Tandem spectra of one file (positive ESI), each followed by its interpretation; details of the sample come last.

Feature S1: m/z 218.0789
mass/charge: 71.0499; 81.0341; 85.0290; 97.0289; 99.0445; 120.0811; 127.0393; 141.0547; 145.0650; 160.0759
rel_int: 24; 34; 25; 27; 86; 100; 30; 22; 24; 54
ion: C4H7O+; C5H5O+; C4H5O2+; C5H5O2+; C5H7O2+; C8H10N+ (C2H3NaO3 lost); C6H7O3+ (C4H6NNa lost); C7H9O3+ (C3H4NNa lost); C10H9O+ (H4NNaO2 lost); C10H10NO+ (H3NaO2 lost)
Result: The ion is C10H13NNaO3+. This ion alone may not settle the call. (p = 0.94). Eluted at 7.9 min.

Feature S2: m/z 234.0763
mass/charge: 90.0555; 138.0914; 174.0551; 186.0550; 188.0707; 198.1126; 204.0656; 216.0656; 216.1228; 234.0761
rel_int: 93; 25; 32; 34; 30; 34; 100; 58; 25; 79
ion: -; -; C10H8NO2+ (C2H4O2 lost); C11H8NO2+ (CH4O2 lost); C11H10NO2+ (CH2O2 lost); -; C11H10NO3+ (CH2O lost); C12H10NO3+ (H2O lost); -; precursor
Result: The ion is C12H12NO4+. (p = 0.99). Eluted at 7.9 min.

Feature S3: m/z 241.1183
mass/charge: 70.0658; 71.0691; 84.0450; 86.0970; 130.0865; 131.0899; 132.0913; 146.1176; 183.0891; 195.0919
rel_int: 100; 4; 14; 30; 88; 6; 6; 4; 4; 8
ion: C4H8N+; -; C4H6NO+; C5H12N+; C6H12NO2+; -; -; -; -; -
Result: The ion is C11H17N2O4+. (p = 0.99). Eluted at 7.9 min.

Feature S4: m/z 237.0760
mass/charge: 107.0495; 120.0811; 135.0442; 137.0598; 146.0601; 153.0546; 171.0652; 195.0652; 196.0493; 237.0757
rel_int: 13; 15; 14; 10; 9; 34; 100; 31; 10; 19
ion: C7H7O+; -; C8H7O2+; C8H9O2+; -; C8H9O3+ (C4H4O2 lost); C8H11O4+ (C4H2O lost); C10H11O4+ (C2H2O lost); -; precursor
Result: Formula C12H12O5 ([M+H]+), rings plus double bonds: 7. No structure assigned. Eluted at 7.9 min.

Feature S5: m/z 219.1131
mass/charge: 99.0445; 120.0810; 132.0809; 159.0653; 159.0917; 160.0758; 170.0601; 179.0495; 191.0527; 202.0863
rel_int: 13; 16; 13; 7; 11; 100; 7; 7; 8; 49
ion: C5H7O2+; C8H10N+ (C4H5NO2 lost); C9H10N+ (C3H5NO2 lost); -; C10H11N2+ (C2H4O2 lost); C10H10NO+ (C2H5NO lost); C11H8NO+ (CH7NO lost); -; -; C12H12NO2+ (NH3 lost)
Result: C12H15N2O2+; most likely C12H14N2O2 as [M+H]+. No structure assigned. (p = 0.95). Eluted at 7.9 min.

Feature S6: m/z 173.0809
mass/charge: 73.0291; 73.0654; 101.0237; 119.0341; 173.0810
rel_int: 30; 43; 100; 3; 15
ion: C3H5O2+; C4H9O+; C4H5O3+ (C4H8O lost); -; precursor
Result: The ion is C8H13O4+. (p = 1.00). Eluted at 8.0 min.

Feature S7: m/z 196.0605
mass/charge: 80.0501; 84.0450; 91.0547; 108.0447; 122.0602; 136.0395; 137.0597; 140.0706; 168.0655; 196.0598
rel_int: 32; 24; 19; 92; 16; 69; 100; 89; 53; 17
ion: C5H6N+; C4H6NO+; C7H7+; C6H6NO+ (C3H4O3 lost); C7H8NO+ (C2H2O3 lost); C7H6NO2+ (C2H4O2 lost); C8H9O2+ (CHNO2 lost); C7H10NO2+ (C2O2 lost); C8H10NO3+ (CO lost); precursor
Result: The ion is C9H10NO4+. (p = 1.00). Eluted at 8.0 min.

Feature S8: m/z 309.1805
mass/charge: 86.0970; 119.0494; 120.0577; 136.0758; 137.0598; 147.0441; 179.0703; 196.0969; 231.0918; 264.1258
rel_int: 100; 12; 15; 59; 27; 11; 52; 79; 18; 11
ion: C5H12N+; C8H7O+; C8H8O+•; C8H10NO+; C8H9O2+; C9H7O2+; C10H11O3+; C10H14NO3+; -; -
Result: C16H25N2O4+; most likely C16H24N2O4 as [M+H]+. No structure assigned. Class: Carboxylic acids and derivatives. (p = 0.95). Eluted at 8.0 min.
Structure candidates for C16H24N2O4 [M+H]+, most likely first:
- 0.30 COC(=O)C(Cc1ccc(O)cc1)NC(=O)C(N)CC(C)C
- 0.70 other

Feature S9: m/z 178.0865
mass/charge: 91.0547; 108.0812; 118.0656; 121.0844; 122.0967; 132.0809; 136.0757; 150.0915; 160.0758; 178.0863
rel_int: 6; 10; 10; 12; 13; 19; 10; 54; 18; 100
ion: C7H7+ (C3H5NO2 lost); C7H10N+ (C3H2O2 lost); C8H8N+ (C2H4O2 lost); -; C8H12N+ (C2O2 lost); C9H10N+ (CH2O2 lost); C8H10NO+ (C2H2O lost); C9H12NO+ (CO lost); C10H10NO+ (H2O lost); precursor
Result: The ion is C10H12NO2+. (p = 0.97). Eluted at 8.1 min.

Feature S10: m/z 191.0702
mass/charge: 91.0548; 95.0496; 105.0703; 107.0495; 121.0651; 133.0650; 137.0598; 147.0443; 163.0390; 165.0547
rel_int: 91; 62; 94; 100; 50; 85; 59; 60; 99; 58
ion: C7H7+; C6H7O+ (C5H4O2 lost); C8H9+ (C3H2O3 lost); C7H7O+ (C4H4O2 lost); C8H9O+ (C3H2O2 lost); C9H9O+ (C2H2O2 lost); C8H9O2+ (C3H2O lost); C9H7O2+ (C2H4O lost); C9H7O3+ (C2H4 lost); C9H9O3+ (C2H2 lost)
Result: The ion is C11H11O3+. (p = 0.99). Eluted at 8.1 min.

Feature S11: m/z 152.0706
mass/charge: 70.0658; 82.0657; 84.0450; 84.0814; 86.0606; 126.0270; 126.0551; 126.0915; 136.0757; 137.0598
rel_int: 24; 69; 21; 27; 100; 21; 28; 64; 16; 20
ion: C4H8N+ (C4H2O2 lost); C5H8N+ (C3H2O2 lost); C4H6NO+ (C4H4O lost); -; C4H8NO+ (C4H2O lost); -; C6H8NO2+ (C2H2 lost); -; -; -
Result: The ion is C8H10NO2+. (p = 0.98). Eluted at 8.1 min.

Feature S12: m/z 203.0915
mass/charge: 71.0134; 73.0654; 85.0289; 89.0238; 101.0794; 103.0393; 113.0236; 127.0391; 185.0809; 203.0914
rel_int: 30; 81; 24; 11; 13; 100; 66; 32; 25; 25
ion: C3H3O2+; C4H9O+; C4H5O2+; C3H5O3+; -; C4H7O3+; C5H5O3+ (C4H10O2 lost); C6H7O3+ (C3H8O2 lost); C9H13O4+ (H2O lost); precursor
Result: The ion is C9H15O5+. (p = 0.98). Eluted at 8.1 min.

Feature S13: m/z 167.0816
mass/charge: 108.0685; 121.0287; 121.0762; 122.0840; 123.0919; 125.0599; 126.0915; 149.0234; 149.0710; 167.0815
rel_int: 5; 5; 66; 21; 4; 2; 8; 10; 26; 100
ion: -; C7H5O2+ (CH6N2 lost); C7H9N2+ (CH2O2 lost); C7H10N2+•; C7H11N2+ (CO2 lost); -; -; -; C8H9N2O+ (H2O lost); precursor
Result: C8H11N2O2+; most likely C8H10N2O2 as [M+H]+. No structure assigned. (p = 0.95). Eluted at 8.1 min.

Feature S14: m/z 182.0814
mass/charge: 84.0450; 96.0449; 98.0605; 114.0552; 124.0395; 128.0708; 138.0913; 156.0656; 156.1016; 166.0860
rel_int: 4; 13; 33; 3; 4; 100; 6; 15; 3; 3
ion: C4H6NO+ (C5H6O2 lost); C5H6NO+ (C4H6O2 lost); C5H8NO+ (C4H4O2 lost); -; -; C6H10NO2+ (C3H2O lost); C8H12NO+ (CO2 lost); C7H10NO3+ (C2H2 lost); -; -
Result: The ion is C9H12NO3+. (p = 0.91). Eluted at 8.2 min.

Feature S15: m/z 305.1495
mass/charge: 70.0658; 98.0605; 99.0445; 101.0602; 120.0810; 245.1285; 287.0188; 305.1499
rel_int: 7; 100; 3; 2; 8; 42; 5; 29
ion: C4H8N+; C5H8NO+; -; -; C8H10N+; C14H17N2O2+ (C2H4O2 lost); -; precursor
Result: The ion is C16H21N2O4+. Class: Carboxylic acids and derivatives. (p = 1.00). Eluted at 8.2 min.
Structure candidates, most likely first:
- 0.09 CNC(CCC(=O)O)C(=O)NC(Cc1ccccc1)C(=O)OC as [M+H-H2O]+
- 0.09 COC(=O)C(Cc1ccccc1)NC(=O)C1CCCN1C=O as [M+H]+
- 0.06 COC(=O)C(Cc1ccccc1)NC(=O)C1CCC(=O)N1C as [M+H]+ (in silico)
- 0.76 other

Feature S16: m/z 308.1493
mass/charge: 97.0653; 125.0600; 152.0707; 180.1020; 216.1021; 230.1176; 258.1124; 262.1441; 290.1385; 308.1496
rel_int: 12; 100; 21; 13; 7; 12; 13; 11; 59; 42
ion: C6H9O+; C7H9O2+; C8H10NO2+; C10H14NO2+; C13H14NO2+ (C3H8O3 lost); C14H16NO2+ (C2H6O3 lost); C15H16NO3+ (CH6O2 lost); C15H20NO3+ (CH2O2 lost); C16H20NO4+ (H2O lost); precursor
Result: C16H22NO5+; most likely C16H21NO5 as [M+H]+. No structure assigned. (p = 0.83). Eluted at 8.2 min.

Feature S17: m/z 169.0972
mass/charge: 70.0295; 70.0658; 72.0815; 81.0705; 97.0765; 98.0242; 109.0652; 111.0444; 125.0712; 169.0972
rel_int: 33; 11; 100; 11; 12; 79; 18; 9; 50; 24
ion: C3H4NO+ (C5H9NO lost); C4H8N+ (C4H5NO2 lost); C4H10N+ (C4H3NO2 lost); C6H9+ (C2H4N2O2 lost); C5H9N2+ (C3H4O2 lost); C4H4NO2+ (C4H9N lost); C7H9O+ (CH4N2O lost); C6H7O2+ (C2H6N2 lost); C6H9N2O+ (C2H4O lost); precursor
Result: The ion is C8H13N2O2+. (p = 0.99). Eluted at 8.3 min.

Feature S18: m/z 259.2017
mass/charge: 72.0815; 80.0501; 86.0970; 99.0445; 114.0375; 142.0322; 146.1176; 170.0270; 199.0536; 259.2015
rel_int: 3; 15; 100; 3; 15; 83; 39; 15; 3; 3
ion: -; C5H6N+; C5H12N+; -; -; -; C7H16NO2+; -; -; precursor
Result: C13H27N2O3+; most likely C13H26N2O3 as [M+H]+. No structure assigned. (p = 0.98). Eluted at 8.3 min.

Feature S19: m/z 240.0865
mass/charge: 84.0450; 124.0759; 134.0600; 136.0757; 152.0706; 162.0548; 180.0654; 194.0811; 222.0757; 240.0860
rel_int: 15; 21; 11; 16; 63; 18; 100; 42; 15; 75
ion: C4H6NO+; C7H10NO+; C8H8NO+; C8H10NO+; C8H10NO2+ (C3H4O3 lost); C9H8NO2+ (C2H6O3 lost); C9H10NO3+ (C2H4O2 lost); C10H12NO3+ (CH2O2 lost); C11H12NO4+ (H2O lost); precursor
Result: The ion is C11H14NO5+. (p = 0.99). Eluted at 8.3 min.

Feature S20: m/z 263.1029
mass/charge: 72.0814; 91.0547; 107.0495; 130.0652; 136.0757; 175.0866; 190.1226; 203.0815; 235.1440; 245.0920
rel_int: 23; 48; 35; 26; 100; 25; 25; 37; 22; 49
ion: C4H10N+; C7H7+; C7H7O+; C9H8N+; C8H10NO+; C10H11N2O+ (C3H4O3 lost); -; C11H11N2O2+ (C2H4O2 lost); -; C13H13N2O3+ (H2O lost)
Result: C13H15N2O4+; most likely C13H14N2O4 as [M+H]+. No structure assigned. (p = 0.95). Eluted at 8.3 min.
Structure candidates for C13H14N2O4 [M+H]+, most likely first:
- 0.20 O=C(O)CC1NC(=O)C(Cc2ccccc2)NC1=O
- 0.80 other

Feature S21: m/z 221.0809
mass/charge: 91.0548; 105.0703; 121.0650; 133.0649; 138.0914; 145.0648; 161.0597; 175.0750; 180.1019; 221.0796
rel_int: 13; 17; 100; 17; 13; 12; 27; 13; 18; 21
ion: C7H7+; C8H9+; C8H9O+; C9H9O+ (C3H4O3 lost); -; C10H9O+ (C2H4O3 lost); C10H9O2+ (C2H4O2 lost); C11H11O2+ (CH2O2 lost); -; precursor
Result: The ion is C12H13O4+. (p = 0.95). Eluted at 8.3 min.

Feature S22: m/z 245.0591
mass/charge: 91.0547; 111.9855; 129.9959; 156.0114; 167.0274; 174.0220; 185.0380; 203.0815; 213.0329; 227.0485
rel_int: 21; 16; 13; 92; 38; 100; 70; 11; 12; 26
ion: C7H7+; C4H2NOS+; C4H4NO2S+; C6H6NO2S+ (C3H7NO2 lost); C7H7N2OS+ (C2H6O3 lost); C6H8NO3S+ (C3H5NO lost); C7H9N2O2S+ (C2H4O2 lost); -; C8H9N2O3S+ (CH4O lost); C9H11N2O3S+ (H2O lost)
Result: C9H13N2O4S+; most likely C9H12N2O4S as [M+H]+. No structure assigned. Class: Carboxylic acids and derivatives. (p = 1.00). Eluted at 8.3 min.

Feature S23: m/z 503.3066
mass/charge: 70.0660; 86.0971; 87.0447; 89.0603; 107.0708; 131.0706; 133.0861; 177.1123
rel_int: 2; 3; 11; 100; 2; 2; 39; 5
ion: -; -; C4H7O2+; C4H9O2+ (*CCOCCO); C4H11O3+ (*OCCOCCO); C6H11O3+; C6H13O3+ (*CCOCCOCCO); C8H17O4+ (*CCOCCOCCOCCO)
Result: [M+H]+ of undecaethylene glycol (C22H46O12); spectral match. OCCOCCOCCOCCOCCOCCOCCOCCOCCOCCOCCO. (Organooxygen compounds). Eluted at 8.4 min.

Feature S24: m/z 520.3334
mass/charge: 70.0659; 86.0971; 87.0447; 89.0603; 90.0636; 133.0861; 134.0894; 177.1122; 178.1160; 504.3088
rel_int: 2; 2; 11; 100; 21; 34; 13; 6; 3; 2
ion: -; -; C4H7O2+; C4H9O2+ (*CCOCCO); -; C6H13O3+ (*CCOCCOCCO); -; C8H17O4+ (*CCOCCOCCOCCO); -; -
Result: Putatively undecaethylene glycol (C22H46O12, [M+NH4]+): OCCOCCOCCOCCOCCOCCOCCOCCOCCOCCOCCO. Eluted at 8.4 min.

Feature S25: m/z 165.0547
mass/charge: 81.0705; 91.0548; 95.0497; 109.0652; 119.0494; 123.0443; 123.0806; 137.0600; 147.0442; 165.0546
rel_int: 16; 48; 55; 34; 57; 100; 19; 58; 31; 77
ion: C6H9+ (C3O3 lost); C7H7+ (C2H2O3 lost); C6H7O+ (C3H2O2 lost); C7H9O+ (C2O2 lost); C8H7O+ (CH2O2 lost); C7H7O2+ (C2H2O lost); -; C8H9O2+ (CO lost); C9H7O2+ (H2O lost); precursor
Result: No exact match. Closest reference: Hydroxyphenyllactic acid, O=C(O)C(O)Cc1ccc(O)cc1 ([M+H]+ 183.0652), shifted by -18.0106 (-H2O). (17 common, 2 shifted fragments) That gives C9H9O3+. Treat the relationship as a lead only. Eluted at 8.4 min.

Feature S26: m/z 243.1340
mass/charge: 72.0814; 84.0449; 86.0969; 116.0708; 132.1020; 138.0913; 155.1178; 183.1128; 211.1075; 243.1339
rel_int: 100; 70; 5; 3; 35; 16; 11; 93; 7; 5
ion: C4H10N+; C4H6NO+; C5H12N+; -; C6H14NO2+; C8H12NO+; C8H15N2O+ (C3H4O3 lost); C9H15N2O2+ (C2H4O2 lost); C10H15N2O3+ (CH4O lost); precursor
Result: C11H19N2O4+; most likely C11H18N2O4 as [M+H]+. No structure assigned. Class: Carboxylic acids and derivatives. (p = 0.71). Eluted at 8.4 min.

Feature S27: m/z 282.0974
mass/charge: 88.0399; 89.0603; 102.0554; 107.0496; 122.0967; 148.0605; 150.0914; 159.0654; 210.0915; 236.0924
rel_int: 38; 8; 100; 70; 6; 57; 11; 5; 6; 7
ion: C3H6NO2+; -; C4H8NO2+; C7H7O+; -; C5H10NO4+; -; -; -; C12H14NO4+ (CH2O2 lost)
Result: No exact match. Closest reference: N-Phenylacetylglutamic acid, O=C(O)CCC(NC(=O)Cc1ccccc1)C(=O)O ([M+H]+ 266.1023), shifted by +15.9949 (+O). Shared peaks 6, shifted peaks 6. Ion C13H16NO6+, neutral C13H15NO6. Most simply an extra oxygen (hydroxylated or oxidized form), position undetermined. The formula is firmer than the structure. Eluted at 8.4 min.

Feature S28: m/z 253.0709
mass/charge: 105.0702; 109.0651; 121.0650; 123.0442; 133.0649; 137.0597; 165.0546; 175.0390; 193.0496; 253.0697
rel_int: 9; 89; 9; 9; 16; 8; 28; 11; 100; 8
ion: C8H9+; C7H9O+; C8H9O+; C7H7O2+; C9H9O+; C8H9O2+; C9H9O3+ (C3H4O3 lost); C10H7O3+ (C2H6O3 lost); C10H9O4+ (C2H4O2 lost); precursor
Result: C12H13O6+; most likely C12H12O6 as [M+H]+. No structure assigned. (p = 0.85). Eluted at 8.4 min.

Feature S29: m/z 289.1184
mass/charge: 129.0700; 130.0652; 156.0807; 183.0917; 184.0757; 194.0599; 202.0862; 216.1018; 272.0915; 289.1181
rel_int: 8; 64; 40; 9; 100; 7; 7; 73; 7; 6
ion: C10H9+; C9H8N+; C11H10N+; C12H11N2+; C12H10NO+; C13H8NO+ (C2H9NO3 lost); C12H12NO2+ (C3H5NO2 lost); C13H14NO2+ (C2H3NO2 lost); C15H14NO4+ (NH3 lost); precursor
Result: The ion is best explained as C15H17N2O4+. Eluted at 8.4 min.

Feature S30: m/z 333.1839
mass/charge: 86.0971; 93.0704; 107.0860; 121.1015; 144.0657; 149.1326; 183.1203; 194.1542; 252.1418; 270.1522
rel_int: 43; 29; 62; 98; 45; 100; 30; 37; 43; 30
ion: C5H12N+; C7H9+; C8H11+; C9H13+; C6H10NO3+; C11H17+; C11H19S+; C12H20NO+; C14H22NOS+ (CH7NO3 lost); C14H24NO2S+ (CH5NO2 lost)
Result: C15H29N2O4S+; most likely C15H28N2O4S as [M+H]+. No structure assigned. (p = 0.93). Eluted at 8.4 min.

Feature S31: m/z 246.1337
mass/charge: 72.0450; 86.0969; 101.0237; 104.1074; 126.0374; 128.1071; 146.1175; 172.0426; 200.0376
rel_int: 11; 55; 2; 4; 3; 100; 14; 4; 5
ion: C3H6NO+; C5H12N+; -; -; -; C7H14NO+; C7H16NO2+; -; -
Result: C11H20NO5+; most likely C11H19NO5 as [M+H]+. No structure assigned. (p = 0.99). Eluted at 8.4 min.
Structure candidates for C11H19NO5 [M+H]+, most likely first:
- 0.18 CC(=O)NCCCCCOC(=O)CCC(=O)O (in silico)
- 0.82 other

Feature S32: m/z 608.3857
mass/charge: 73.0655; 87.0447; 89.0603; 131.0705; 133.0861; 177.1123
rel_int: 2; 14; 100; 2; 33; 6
ion: C4H9O+; C4H7O2+; C4H9O2+; -; C6H13O3+; C8H17O4+
Result: Formula C26H54O14, ion [M+NH4]+. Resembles HO-PEG13-OH (OCCOCCOCCOCCOCCOCCOCCOCCOCCOCCOCCOCCOCCO) but not peak for peak; possibly an isomer. Eluted at 8.5 min.

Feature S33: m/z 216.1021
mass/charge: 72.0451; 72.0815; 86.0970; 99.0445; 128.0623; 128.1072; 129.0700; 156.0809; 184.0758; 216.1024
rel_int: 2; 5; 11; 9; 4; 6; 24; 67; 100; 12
ion: -; -; -; C5H7O2+; -; -; C10H9+ (C3H5NO2 lost); C11H10N+ (C2H4O2 lost); C12H10NO+ (CH4O lost); precursor
Result: Level 4: C13H14NO2+. Possibly an in-source product of S29. Eluted at 8.5 min.

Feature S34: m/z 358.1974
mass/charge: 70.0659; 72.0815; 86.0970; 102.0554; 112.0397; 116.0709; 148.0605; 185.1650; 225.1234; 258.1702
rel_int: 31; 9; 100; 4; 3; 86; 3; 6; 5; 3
ion: C4H8N+; C4H10N+; C5H12N+; -; -; C5H10NO2+; -; C10H21N2O+; C11H17N2O3+; -
Result: C16H28N3O6+; most likely C16H27N3O6 as [M+H]+. No structure assigned. (p = 0.97). Eluted at 8.5 min.
Structure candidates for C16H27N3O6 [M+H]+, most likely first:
- 0.12 CCC(C)C(NC(=O)C(CO)NC(C)=O)C(=O)N1CCCC1C(=O)O (in silico)
- 0.88 other

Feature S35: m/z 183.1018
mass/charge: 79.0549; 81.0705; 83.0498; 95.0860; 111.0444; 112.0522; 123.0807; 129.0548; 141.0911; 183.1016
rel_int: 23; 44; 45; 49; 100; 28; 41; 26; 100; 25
ion: C6H7+; C6H9+; C5H7O+; C7H11+ (C3H4O3 lost); C6H7O2+ (C4H8O lost); -; C8H11O+ (C2H4O2 lost); C6H9O3+ (C4H6 lost); C8H13O2+ (C2H2O lost); precursor
Result: The ion is C10H15O3+. (p = 1.00). Eluted at 8.5 min.

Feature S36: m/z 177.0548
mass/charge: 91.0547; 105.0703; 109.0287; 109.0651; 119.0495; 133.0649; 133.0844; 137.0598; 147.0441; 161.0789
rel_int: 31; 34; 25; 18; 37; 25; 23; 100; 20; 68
ion: C7H7+ (C3H2O3 lost); C8H9+ (C2O3 lost); C6H5O2+ (C4H4O lost); -; C8H7O+ (C2H2O2 lost); C9H9O+ (CO2 lost); -; -; C9H7O2+ (CH2O lost); -
Result: The ion is C10H9O3+. (p = 1.00). Eluted at 8.5 min.
Structure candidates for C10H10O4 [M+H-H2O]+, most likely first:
- 0.12 Piperonyl acetate, CC(=O)OCc1ccc2c(c1)OCO2
- 0.88 other

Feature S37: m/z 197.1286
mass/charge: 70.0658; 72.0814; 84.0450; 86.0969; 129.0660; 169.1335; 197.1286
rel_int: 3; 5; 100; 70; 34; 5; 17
ion: -; C4H10N+; C4H6NO+; C5H12N+; C5H9N2O2+ (C5H8 lost); C9H17N2O+ (CO lost); precursor
Result: The ion is C10H17N2O2+. (p = 0.93). Eluted at 8.5 min.

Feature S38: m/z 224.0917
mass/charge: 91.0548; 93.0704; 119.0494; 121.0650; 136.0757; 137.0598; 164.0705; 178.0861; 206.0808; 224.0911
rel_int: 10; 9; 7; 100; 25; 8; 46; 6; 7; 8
ion: C7H7+; C7H9+; C8H7O+; C8H9O+; C8H10NO+ (C3H4O3 lost); C8H9O2+ (C3H5NO2 lost); C9H10NO2+ (C2H4O2 lost); C10H12NO2+ (CH2O2 lost); C11H12NO3+ (H2O lost); precursor
Result: The ion is C11H14NO4+. (p = 1.00). Eluted at 8.6 min.

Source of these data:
Species named by the depositors: Streptomyces
Mass spectrometer: Q Exactive
Study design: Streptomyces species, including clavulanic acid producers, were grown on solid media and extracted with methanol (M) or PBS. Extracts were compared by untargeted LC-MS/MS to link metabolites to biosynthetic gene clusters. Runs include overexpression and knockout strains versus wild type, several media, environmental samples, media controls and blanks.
Genotype: wild type
Extract: methanol
Data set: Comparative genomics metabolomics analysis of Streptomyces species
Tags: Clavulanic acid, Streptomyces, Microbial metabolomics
